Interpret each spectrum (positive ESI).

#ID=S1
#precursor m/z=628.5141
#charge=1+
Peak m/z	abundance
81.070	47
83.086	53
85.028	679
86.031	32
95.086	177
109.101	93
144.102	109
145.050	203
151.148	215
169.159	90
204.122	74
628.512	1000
Main product ions: 151.148 C11H19+, 145.050 C6H9O4+, 144.102 C7H14NO2+, 109.101 C8H13+, 95.086 C7H11+, 85.028 C4H5O2+. Level 4: C36H70NO7+. Observed at 18.8 min.

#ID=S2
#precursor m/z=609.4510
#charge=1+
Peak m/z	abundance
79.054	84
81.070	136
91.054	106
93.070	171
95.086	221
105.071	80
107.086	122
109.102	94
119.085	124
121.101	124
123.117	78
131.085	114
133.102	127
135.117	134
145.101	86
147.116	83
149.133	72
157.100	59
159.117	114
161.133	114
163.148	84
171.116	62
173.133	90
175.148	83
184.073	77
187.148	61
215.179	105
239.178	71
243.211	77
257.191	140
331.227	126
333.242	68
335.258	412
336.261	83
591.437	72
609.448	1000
Peaks explained: 335.258 C21H35O3+, 95.086 C7H11+. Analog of DG 36:6; mass difference -4.0313, -H4. Formula C39H60O5, [M+H]+. The scaffold is a hypothesis. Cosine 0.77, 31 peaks. Observed at 19.0 min.

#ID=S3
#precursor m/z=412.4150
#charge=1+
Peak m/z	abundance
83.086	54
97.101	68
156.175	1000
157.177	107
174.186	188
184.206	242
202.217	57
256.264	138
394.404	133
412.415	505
Peaks explained: 394.404 C26H52NO+, 256.264 C16H34NO+, 184.206 C12H26N+, 174.186 C10H24NO+, 156.175 C10H22N+, 97.101 C7H13+. Likely formula C26H53NO2 ([M+H]+, ion C26H54NO2+). Observed at 19.1 min.

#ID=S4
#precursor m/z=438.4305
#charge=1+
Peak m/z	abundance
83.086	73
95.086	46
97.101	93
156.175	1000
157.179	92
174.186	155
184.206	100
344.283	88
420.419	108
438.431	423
Main product ions: 420.419 C28H54NO+, 174.186 C10H24NO+, 156.175 C10H22N+. Ion formula C28H56NO2+; adduct and structure open. Observed at 19.1 min.

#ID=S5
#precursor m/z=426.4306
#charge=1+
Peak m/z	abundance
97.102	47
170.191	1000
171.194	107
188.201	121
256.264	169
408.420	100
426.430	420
Assigned ions: 408.420 C27H54NO+, 256.264 C16H34NO+, 188.201 C11H26NO+, 170.191 C11H24N+. Likely formula C27H55NO2 ([M+H]+, ion C27H56NO2+). Observed at 19.6 min.

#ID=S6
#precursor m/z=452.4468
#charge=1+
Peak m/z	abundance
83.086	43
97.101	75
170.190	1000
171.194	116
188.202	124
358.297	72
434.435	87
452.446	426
Assigned ions: 188.202 C11H26NO+, 170.190 C11H24N+. Best ion formula, uncertain: C29H58NO2+. Observed at 19.6 min.

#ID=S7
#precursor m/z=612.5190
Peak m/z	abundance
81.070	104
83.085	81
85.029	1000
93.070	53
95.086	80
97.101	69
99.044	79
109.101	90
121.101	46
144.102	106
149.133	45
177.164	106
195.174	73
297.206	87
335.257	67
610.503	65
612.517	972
No annotation. Observed at 19.9 min.

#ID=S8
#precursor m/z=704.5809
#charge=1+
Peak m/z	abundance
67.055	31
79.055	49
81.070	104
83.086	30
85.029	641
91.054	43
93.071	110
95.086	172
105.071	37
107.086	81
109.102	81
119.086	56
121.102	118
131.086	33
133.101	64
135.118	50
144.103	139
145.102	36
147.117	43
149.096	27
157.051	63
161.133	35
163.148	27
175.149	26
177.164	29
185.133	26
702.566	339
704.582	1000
Fragments: 121.102 C9H13+, 95.086 C7H11+, 93.071 C7H9+, 85.029 C4H5O2+. Precursor ion composition C43H78NO6+; no structure assigned. Observed at 20.6 min.

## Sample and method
Source: Orbicella faveolata
Instrument: impact II
Preparation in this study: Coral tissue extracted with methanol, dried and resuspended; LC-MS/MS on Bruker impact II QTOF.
Setting: Sand
Material: coral tissue extract
Health: healthy (SCTLD absent)
Time: Winter
Title: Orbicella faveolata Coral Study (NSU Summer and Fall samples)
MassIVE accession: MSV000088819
